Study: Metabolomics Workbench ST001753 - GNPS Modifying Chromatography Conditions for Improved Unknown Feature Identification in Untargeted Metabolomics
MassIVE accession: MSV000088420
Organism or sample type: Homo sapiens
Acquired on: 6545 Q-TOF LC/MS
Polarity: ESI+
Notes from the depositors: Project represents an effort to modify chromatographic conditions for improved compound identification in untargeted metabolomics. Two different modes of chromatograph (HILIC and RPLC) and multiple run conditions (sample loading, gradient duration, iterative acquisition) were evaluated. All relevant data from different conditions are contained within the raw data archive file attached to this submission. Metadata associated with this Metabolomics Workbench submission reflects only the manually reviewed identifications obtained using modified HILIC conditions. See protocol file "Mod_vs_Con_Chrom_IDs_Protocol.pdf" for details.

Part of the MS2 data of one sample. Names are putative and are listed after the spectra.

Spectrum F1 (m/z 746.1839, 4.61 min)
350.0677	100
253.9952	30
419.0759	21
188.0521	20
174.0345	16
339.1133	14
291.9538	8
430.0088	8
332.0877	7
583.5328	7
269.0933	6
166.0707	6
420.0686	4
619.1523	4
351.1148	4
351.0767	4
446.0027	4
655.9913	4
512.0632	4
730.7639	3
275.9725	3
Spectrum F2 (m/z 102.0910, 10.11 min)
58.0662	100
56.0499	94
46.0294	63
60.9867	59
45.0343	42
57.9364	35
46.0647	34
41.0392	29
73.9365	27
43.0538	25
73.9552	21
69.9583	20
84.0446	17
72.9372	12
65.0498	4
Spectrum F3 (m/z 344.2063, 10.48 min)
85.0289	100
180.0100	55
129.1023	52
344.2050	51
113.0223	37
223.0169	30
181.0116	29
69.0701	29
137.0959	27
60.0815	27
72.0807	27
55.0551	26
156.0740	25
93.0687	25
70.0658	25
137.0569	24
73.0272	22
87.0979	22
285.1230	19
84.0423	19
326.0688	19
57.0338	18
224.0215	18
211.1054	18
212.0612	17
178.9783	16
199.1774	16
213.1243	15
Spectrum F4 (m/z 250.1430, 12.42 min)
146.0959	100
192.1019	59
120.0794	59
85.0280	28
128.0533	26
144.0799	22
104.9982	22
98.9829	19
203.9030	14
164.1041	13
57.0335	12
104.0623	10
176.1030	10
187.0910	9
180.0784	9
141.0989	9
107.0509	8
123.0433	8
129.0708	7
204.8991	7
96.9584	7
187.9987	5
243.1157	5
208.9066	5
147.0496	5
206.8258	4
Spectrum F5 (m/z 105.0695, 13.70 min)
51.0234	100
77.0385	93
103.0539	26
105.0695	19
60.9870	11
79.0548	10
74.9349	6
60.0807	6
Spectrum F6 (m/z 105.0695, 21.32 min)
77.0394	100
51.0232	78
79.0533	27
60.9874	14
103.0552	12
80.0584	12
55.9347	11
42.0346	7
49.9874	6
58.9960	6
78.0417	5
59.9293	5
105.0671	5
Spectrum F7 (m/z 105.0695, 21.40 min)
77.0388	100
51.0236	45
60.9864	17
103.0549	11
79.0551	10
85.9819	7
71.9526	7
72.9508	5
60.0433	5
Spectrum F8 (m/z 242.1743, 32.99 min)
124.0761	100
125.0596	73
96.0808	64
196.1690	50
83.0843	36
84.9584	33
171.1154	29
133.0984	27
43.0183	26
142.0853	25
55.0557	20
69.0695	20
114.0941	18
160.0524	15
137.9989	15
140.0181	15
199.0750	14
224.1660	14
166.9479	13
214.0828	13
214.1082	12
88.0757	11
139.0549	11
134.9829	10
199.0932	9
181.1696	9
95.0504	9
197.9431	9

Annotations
F1 (746.1839): Not annotated.
F2 (102.0910): The ion is C5H12NO+. (p = 0.92).
Annotated peaks: 41.0392 C3H5+ (loss of C2H7NO); 43.0538 C3H7+ (loss of C2H5NO); 45.0343 C2H5O+ (loss of C3H7N); 46.0294 CH4NO+ (loss of C4H8); 46.0647 C2H8N+ (loss of C3H4O); 56.0499 C3H6N+ (loss of C2H6O); 58.0662 C3H8N+ (loss of C2H4O)
F3 (344.2063): Fragments are those of a acylcarnitine. Mass fits CAR 10:2;O2, C17H29NO6, as [M+H]+.
Annotated peaks: 55.0551 C4H7+; 57.0338 C3H5O+; 60.0815 C3H10N+; 69.0701 C5H9+; 70.0658 C4H8N+; 72.0807 C4H10N+; 73.0272 C3H5O2+; 85.0289 C4H5O2+; 93.0687 C7H9+; 113.0223 C5H5O3+; 137.0959 C9H13O+; 181.0116 C8H5O5+; 344.2050 precursor
F4 (250.1430): The ion is C14H20NO3+.
Annotated peaks: 57.0335 C3H5O+; 85.0280 C4H5O2+; 120.0794 C8H10N+; 123.0433 C7H7O2+; 129.0708 C10H9+; 144.0799 C10H10N+; 146.0959 C10H12N+; 192.1019 C11H14NO2+ (loss of C3H6O)
F5 (105.0695): The ion is C8H9+. (p = 1.00).
Annotated peaks: 51.0234 C4H3+ (loss of C4H6); 77.0385 C6H5+ (loss of C2H4); 79.0548 C6H7+ (loss of C2H2); 105.0695 precursor
F6 (105.0695): The ion is C8H9+.
Annotated peaks: 51.0232 C4H3+ (loss of C4H6); 77.0394 C6H5+ (loss of C2H4); 79.0533 C6H7+ (loss of C2H2)
F7 (105.0695): The ion is C8H9+.
Annotated peaks: 51.0236 C4H3+ (loss of C4H6); 77.0388 C6H5+ (loss of C2H4); 79.0551 C6H7+ (loss of C2H2)
F8 (242.1743): The ion is C13H24NO3+. (p = 0.99).
Annotated peaks: 43.0183 C2H3O+; 69.0695 C5H9+; 83.0843 C6H11+; 88.0757 C4H10NO+; 96.0808 C6H10N+; 124.0761 C7H10NO+; 125.0596 C7H9O2+; 142.0853 C7H12NO2+; 171.1154 C13H15+ (loss of H9NO3); 196.1690 C12H22NO+ (loss of CH2O2)
